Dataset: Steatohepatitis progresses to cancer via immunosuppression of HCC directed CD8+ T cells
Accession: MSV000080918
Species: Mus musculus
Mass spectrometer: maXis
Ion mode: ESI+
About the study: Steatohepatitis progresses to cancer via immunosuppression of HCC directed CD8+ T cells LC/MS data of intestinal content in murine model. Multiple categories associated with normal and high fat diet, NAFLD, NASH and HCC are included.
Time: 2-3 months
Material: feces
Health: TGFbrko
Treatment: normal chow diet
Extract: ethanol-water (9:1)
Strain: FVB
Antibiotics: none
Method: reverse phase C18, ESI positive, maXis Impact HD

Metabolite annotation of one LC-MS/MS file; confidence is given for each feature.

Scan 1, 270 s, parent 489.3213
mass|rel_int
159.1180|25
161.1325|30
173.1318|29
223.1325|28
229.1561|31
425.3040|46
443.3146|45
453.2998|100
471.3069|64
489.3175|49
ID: Fragments: 453.2998 C29H41O4+, 443.3146 C28H43O4+, 425.3040 C28H41O3+. Composition C29H45O6+; not identified further.
Chance of each structure for C29H44O6 [M+H]+: 0.12 CC1(C)CCC2(C(=O)O)CCC3=C(CCC4C3(C)CCC3C4(C)CC(O)C(O)C3(C)C(=O)O)C2C1 | 0.88 other

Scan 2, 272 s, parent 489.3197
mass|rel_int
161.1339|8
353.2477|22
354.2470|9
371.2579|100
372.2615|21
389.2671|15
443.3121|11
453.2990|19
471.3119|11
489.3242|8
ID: Composition C29H45O6+; not identified further.

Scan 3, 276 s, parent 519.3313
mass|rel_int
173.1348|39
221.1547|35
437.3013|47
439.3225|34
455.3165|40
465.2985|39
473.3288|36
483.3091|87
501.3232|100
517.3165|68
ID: Fragment formulas: 501.3232 C30H45O6+, 483.3091 C30H43O5+, 455.3165 C29H43O4+. Likely formula C30H46O7 ([M+H]+, ion C30H47O7+).

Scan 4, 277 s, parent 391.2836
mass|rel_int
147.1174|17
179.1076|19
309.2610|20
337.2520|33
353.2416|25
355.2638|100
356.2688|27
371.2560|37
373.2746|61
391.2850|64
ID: Composition C24H39O4+; not identified further. Class: Steroids and steroid derivatives.

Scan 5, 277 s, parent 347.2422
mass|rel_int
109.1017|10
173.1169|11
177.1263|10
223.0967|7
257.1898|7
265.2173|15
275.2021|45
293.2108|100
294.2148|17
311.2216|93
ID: Likely formula C18H34O6 ([M+H]+, ion C18H35O6+). Class: Fatty Acyls.
Chance of each structure for C18H34O6 [M+H]+: 0.46 Phloionic acid, O=C(O)CCCCCCCC(O)C(O)CCCCCCCC(=O)O | 0.03 13-(2,3-dihydroxycyclopentyl)-6,7-dihydroxytridecanoic acid, O=C(O)CCCCC(O)C(O)CCCCCCC1CCC(O)C1O | 0.51 other

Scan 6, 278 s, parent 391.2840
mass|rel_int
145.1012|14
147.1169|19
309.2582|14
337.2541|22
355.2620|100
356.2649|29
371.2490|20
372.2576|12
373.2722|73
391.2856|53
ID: Main product ions: 373.2722 C24H37O3+, 355.2620 C24H35O2+, 337.2541 C24H33O+, 309.2582 C23H33+, 147.1169 C11H15+, 145.1012 C11H13+. Composition C24H39O4+; not identified further. Class: Steroids and steroid derivatives.

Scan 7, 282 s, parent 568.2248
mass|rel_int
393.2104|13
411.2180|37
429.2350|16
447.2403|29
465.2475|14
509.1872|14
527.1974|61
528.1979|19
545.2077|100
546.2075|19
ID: No annotation.

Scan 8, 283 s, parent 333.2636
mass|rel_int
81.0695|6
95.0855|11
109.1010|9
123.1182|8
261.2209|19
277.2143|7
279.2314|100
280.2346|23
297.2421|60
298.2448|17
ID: Peaks explained: 297.2421 C18H33O3+, 279.2314 C18H31O2+. Composition C18H37O5+; not identified further. Class: Fatty Acyls.

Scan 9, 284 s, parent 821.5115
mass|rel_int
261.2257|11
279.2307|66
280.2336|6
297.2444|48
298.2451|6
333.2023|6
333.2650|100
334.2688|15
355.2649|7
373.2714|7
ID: Unknown.

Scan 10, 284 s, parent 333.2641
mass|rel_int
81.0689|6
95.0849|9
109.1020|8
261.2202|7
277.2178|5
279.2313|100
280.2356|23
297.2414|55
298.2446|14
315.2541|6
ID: Fragment formulas: 297.2414 C18H33O3+, 279.2313 C18H31O2+, 261.2202 C18H29O+, 109.1020 C8H13+, 95.0849 C7H11+, 81.0689 C6H9+. Likely formula C18H36O5 ([M+H]+, ion C18H37O5+). Class: Fatty Acyls.

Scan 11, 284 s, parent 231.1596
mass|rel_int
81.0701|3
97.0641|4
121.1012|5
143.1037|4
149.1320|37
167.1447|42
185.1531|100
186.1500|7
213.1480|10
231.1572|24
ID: Peaks explained: 213.1480 C12H21O3+, 185.1531 C11H21O2+, 149.1320 C11H17+, 121.1012 C9H13+. Likely formula C12H22O4 ([M+H]+, ion C12H23O4+).

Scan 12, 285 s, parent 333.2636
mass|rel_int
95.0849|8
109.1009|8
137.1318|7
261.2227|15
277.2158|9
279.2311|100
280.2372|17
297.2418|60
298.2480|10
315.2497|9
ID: Assigned ions: 297.2418 C18H33O3+, 279.2311 C18H31O2+. Composition C18H37O5+; not identified further. Class: Fatty Acyls.

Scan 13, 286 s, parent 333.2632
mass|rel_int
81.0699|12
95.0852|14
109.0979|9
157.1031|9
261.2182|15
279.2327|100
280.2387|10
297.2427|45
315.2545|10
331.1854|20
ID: Peaks explained: 297.2427 C18H33O3+, 279.2327 C18H31O2+, 95.0852 C7H11+, 81.0699 C6H9+. Likely formula C18H36O5 ([M+H]+, ion C18H37O5+). Class: Fatty Acyls.

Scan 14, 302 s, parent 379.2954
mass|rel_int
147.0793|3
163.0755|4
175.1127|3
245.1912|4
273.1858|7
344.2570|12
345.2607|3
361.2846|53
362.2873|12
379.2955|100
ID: Fragment formulas: 361.2846 C22H37N2O2+, 344.2570 C22H34NO2+. Likely formula C22H38N2O3 ([M+H]+, ion C22H39N2O3+).

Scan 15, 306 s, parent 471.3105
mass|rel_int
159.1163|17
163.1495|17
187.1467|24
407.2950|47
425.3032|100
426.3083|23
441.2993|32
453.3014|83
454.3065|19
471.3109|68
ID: Fragments: 453.3014 C29H41O4+, 441.2993 C28H41O4+, 425.3032 C28H41O3+, 407.2950 C28H39O2+. Composition C29H43O5+; not identified further.

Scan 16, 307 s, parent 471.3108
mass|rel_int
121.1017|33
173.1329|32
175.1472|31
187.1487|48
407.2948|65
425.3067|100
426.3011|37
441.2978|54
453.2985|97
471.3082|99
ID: Composition C29H43O5+; not identified further.

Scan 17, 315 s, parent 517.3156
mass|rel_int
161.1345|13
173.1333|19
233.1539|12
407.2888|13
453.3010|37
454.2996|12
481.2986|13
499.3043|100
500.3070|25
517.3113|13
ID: Assigned ions: 499.3043 C30H43O6+, 453.3010 C29H41O4+, 233.1539 C15H21O2+, 173.1333 C13H17+. Likely formula C30H44O7 ([M+H]+, ion C30H45O7+).

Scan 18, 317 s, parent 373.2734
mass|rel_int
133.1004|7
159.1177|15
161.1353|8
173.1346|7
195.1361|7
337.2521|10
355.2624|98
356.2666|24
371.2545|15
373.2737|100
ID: Fragments: 355.2624 C24H35O2+, 337.2521 C24H33O+, 159.1177 C12H15+, 133.1004 C10H13+. Composition C24H37O3+; not identified further. Class: Steroids and steroid derivatives.

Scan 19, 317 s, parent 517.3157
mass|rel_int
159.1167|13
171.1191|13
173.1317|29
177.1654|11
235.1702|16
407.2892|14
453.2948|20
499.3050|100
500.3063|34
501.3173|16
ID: Composition C30H45O7+; not identified further.

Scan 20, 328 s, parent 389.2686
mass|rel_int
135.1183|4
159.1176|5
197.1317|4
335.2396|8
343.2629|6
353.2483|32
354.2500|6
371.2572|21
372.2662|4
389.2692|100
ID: Composition C24H37O4+; not identified further. Class: Steroids and steroid derivatives.

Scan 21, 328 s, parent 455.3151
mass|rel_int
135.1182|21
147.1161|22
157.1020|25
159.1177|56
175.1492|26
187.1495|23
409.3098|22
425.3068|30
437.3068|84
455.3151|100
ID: Composition C29H43O4+; not identified further.

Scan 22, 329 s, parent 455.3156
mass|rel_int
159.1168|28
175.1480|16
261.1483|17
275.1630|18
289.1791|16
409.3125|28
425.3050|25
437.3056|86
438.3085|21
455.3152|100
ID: Composition C29H43O4+; not identified further.

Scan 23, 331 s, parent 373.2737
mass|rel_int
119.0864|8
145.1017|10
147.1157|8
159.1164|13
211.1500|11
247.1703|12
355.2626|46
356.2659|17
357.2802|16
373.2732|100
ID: Composition C24H37O3+; not identified further. Class: Steroids and steroid derivatives.

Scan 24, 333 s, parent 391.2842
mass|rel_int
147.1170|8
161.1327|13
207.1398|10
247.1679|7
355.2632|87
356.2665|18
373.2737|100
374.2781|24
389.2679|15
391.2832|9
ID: Level 3: C24H40O5 | [M+H-H2O]+ | cholic acid or isomer | CC(CCC(=O)O)C1CCC2C3C(O)CC4CC(O)CCC4(C)C3CC(O)C12C. (Lipids and lipid-like molecules > Steroids and steroid derivatives)

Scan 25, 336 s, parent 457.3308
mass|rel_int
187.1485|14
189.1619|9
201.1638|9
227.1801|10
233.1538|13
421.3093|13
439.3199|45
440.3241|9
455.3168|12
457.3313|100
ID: Assigned ions: 439.3199 C29H43O3+, 187.1485 C14H19+. Composition C29H45O4+; not identified further.

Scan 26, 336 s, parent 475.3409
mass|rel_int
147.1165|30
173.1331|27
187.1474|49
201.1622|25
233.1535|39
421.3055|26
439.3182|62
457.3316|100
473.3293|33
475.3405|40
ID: Likely formula C29H46O5 ([M+H]+, ion C29H47O5+).

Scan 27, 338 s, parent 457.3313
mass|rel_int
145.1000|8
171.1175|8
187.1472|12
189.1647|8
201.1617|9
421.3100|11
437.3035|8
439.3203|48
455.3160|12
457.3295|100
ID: Composition C29H45O4+; not identified further.

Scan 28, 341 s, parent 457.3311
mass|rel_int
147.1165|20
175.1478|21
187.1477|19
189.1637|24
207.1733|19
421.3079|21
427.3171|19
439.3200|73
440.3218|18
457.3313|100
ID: Composition C29H45O4+; not identified further.

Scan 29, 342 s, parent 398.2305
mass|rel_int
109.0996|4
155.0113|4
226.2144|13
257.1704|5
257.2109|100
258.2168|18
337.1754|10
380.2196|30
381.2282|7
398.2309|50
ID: Fragments are those of a lysophosphatidylethanolamine. Mass fits LPE 12:0, C17H36NO7P, as [M+H]+. The spectrum gives chain length, not branching or attachment site.

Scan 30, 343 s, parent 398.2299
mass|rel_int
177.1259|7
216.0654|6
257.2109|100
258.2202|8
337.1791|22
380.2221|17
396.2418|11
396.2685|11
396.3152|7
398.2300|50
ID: LPE 12:0, C17H36NO7P, [M+H]+; lysophosphatidylethanolamine by its class-specific fragments. The spectrum gives chain length, not branching or attachment site.

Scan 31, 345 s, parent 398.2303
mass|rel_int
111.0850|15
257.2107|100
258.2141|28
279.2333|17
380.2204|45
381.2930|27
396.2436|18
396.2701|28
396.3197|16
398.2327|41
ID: Fragments are those of a lysophosphatidylethanolamine. Mass fits LPE 12:0, C17H36NO7P, as [M+H]+. The spectrum gives chain length, not branching or attachment site.

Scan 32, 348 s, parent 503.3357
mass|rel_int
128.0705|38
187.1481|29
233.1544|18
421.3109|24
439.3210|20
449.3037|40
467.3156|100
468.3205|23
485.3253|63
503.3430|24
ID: Fragments: 485.3253 C30H45O5+, 467.3156 C30H43O4+, 449.3037 C30H41O3+. Composition C30H47O6+; not identified further.

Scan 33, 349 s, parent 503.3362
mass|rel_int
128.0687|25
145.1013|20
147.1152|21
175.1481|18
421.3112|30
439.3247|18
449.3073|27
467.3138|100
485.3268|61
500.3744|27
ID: Fragments: 485.3268 C30H45O5+, 467.3138 C30H43O4+, 449.3073 C30H41O3+, 421.3112 C29H41O2+, 175.1481 C13H19+, 145.1013 C11H13+. Composition C30H47O6+; not identified further.

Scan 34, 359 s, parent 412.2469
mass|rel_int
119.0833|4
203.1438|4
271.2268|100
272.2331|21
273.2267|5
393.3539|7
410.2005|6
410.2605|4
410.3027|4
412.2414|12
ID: Fragments are those of a lysophosphatidylethanolamine. Mass fits LPE 13:0, C18H38NO7P, as [M+H]+.

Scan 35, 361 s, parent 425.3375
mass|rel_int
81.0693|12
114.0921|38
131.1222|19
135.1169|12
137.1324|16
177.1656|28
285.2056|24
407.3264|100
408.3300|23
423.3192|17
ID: Tentative composition C24H45N2O4+.

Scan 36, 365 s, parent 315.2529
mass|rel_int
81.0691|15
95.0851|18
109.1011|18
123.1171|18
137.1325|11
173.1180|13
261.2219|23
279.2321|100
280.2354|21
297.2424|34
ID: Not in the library, but it fragments like FA 18:2;O offset by +18.0106 = +H2O. That gives C18H35O4+. The scaffold is a hypothesis.

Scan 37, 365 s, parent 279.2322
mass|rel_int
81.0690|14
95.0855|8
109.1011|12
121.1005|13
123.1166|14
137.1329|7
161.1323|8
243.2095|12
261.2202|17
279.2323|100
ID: Composition C18H31O2+; not identified further.

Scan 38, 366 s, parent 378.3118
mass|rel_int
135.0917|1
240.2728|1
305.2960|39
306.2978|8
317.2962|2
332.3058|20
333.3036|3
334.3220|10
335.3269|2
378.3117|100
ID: Likely formula C22H39N3O2 ([M+H]+, ion C22H40N3O2+). Class: Carboxylic acids and derivatives.
Chance of each structure for C22H39N3O2 [M+H]+: 0.19 CCCCCCCCCCCCCCCC1NC(C(=O)O)Cc2[nH]cnc21 (in silico) | 0.81 other
